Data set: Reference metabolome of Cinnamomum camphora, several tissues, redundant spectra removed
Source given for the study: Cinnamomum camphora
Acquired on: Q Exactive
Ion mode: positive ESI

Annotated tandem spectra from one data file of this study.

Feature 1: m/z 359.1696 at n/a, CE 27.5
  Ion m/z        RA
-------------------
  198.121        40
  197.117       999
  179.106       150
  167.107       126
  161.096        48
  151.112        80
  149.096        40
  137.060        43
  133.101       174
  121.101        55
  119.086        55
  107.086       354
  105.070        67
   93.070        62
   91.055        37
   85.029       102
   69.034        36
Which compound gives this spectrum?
Likely formula C17H26O8 ([M+H]+, ion C17H27O8+).
Peak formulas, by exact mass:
- 197.117 C11H17O3+
- 179.106 C11H15O2+
- 167.107 C10H15O2+
- 161.096 C11H13O+
- 151.112 C10H15O+
- 149.096 C10H13O+
- 137.060 C8H9O2+
- 133.101 C10H13+
- 121.101 C9H13+
- 119.086 C9H11+
- 107.086 C8H11+
- 105.070 C8H9+
- 93.070 C7H9+
- 85.029 C4H5O2+

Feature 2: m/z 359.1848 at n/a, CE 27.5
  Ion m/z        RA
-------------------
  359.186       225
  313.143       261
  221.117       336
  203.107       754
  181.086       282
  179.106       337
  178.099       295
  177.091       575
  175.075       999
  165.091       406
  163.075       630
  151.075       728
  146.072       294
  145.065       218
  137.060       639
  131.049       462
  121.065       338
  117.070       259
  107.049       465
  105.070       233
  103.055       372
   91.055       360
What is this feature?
The ion is C21H27O5+.
Peak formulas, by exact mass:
- 359.186 C21H27O5+ (precursor)
- 313.143 C19H21O4+
- 221.117 C13H17O3+
- 203.107 C13H15O2+
- 181.086 C10H13O3+
- 179.106 C11H15O2+
- 178.099 C11H14O2+•
- 177.091 C11H13O2+
- 175.075 C11H11O2+
- 165.091 C10H13O2+
- 163.075 C10H11O2+
- 151.075 C9H11O2+
- 146.072 C10H10O+•
- 145.065 C10H9O+
- 137.060 C8H9O2+
- 131.049 C9H7O+
- 121.065 C8H9O+
- 117.070 C9H9+
- 107.049 C7H7O+
- 105.070 C8H9+
- 103.055 C8H7+
- 91.055 C7H7+

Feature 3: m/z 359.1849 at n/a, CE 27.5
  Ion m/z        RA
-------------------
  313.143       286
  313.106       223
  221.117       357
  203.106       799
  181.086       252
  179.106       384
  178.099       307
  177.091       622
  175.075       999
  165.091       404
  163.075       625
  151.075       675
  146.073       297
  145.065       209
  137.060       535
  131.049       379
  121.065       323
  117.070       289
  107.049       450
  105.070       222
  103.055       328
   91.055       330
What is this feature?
The ion is C21H27O5+.
Peak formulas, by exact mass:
- 313.143 C19H21O4+
- 221.117 C13H17O3+
- 203.106 C13H15O2+
- 181.086 C10H13O3+
- 179.106 C11H15O2+
- 178.099 C11H14O2+•
- 177.091 C11H13O2+
- 175.075 C11H11O2+
- 165.091 C10H13O2+
- 163.075 C10H11O2+
- 151.075 C9H11O2+
- 146.073 C10H10O+•
- 145.065 C10H9O+
- 137.060 C8H9O2+
- 131.049 C9H7O+
- 121.065 C8H9O+
- 117.070 C9H9+
- 107.049 C7H7O+
- 105.070 C8H9+
- 103.055 C8H7+
- 91.055 C7H7+

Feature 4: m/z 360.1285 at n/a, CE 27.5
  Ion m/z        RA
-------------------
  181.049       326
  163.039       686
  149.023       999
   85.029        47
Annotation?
Likely formula C15H18O9 ([M+NH4]+, ion C15H22NO9+). Class: Organooxygen compounds.
Peak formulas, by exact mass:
- 181.049 C9H9O4+
- 163.039 C9H7O3+
- 149.023 C8H5O3+
- 85.029 C4H5O2+
Ranked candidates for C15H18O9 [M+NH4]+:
- COC(=O)c1ccccc1C(=O)OC1OC(CO)C(O)C(O)C1O (in silico): 0.15
- not listed: 0.85

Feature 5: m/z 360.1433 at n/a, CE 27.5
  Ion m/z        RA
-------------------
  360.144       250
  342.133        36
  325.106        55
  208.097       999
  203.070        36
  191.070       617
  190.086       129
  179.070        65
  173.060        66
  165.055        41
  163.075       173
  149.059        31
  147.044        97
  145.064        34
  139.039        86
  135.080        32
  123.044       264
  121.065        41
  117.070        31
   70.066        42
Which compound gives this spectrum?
The ion is C19H22NO6+. Class: Flavonoids.
Peak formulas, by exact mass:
- 360.144 C19H22NO6+ (precursor)
- 325.106 C19H17O5+
- 208.097 C11H14NO3+
- 191.070 C11H11O3+
- 190.086 C11H12NO2+
- 179.070 C10H11O3+
- 173.060 C11H9O2+
- 165.055 C9H9O3+
- 163.075 C10H11O2+
- 147.044 C9H7O2+
- 139.039 C7H7O3+
- 123.044 C7H7O2+
- 121.065 C8H9O+
- 70.066 C4H8N+

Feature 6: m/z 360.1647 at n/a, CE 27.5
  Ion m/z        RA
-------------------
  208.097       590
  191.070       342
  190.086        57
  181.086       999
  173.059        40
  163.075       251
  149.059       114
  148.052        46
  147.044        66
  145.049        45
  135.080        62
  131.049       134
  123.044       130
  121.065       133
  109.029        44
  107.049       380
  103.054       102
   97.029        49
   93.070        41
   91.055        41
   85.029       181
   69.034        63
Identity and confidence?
The ion is C16H26NO8+.
Peak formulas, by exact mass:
- 208.097 C11H14NO3+
- 191.070 C11H11O3+
- 190.086 C11H12NO2+
- 181.086 C10H13O3+
- 173.059 C11H9O2+
- 163.075 C10H11O2+
- 149.059 C9H9O2+
- 147.044 C9H7O2+
- 145.049 C6H9O4+
- 135.080 C9H11O+
- 131.049 C9H7O+
- 123.044 C7H7O2+
- 121.065 C8H9O+
- 109.029 C6H5O2+
- 107.049 C7H7O+
- 103.054 C8H7+
- 97.029 C5H5O2+
- 93.070 C7H9+
- 91.055 C7H7+
- 85.029 C4H5O2+
- 69.034 C4H5O+

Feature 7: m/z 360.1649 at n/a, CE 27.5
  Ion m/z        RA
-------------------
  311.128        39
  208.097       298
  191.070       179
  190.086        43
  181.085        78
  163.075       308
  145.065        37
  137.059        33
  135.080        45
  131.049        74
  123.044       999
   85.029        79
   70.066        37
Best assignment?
The ion is C16H26NO8+.
Peak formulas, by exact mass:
- 208.097 C11H14NO3+
- 191.070 C11H11O3+
- 190.086 C11H12NO2+
- 181.085 C10H13O3+
- 163.075 C10H11O2+
- 135.080 C9H11O+
- 131.049 C9H7O+
- 123.044 C7H7O2+
- 85.029 C4H5O2+

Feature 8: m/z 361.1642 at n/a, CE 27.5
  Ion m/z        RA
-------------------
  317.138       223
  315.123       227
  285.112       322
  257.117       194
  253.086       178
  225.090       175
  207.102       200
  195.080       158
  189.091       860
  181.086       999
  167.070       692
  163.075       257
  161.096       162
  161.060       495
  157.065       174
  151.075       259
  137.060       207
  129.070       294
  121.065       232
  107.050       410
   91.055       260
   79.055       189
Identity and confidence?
The ion is C20H25O6+.
Peak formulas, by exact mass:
- 317.138 C18H21O5+
- 315.123 C18H19O5+
- 285.112 C17H17O4+
- 257.117 C16H17O3+
- 225.090 C15H13O2+
- 207.102 C12H15O3+
- 195.080 C14H11O+
- 189.091 C12H13O2+
- 181.086 C10H13O3+
- 167.070 C9H11O3+
- 163.075 C10H11O2+
- 161.096 C11H13O+
- 161.060 C10H9O2+
- 157.065 C11H9O+
- 151.075 C9H11O2+
- 137.060 C8H9O2+
- 129.070 C10H9+
- 121.065 C8H9O+
- 107.050 C7H7O+
- 91.055 C7H7+
- 79.055 C6H7+
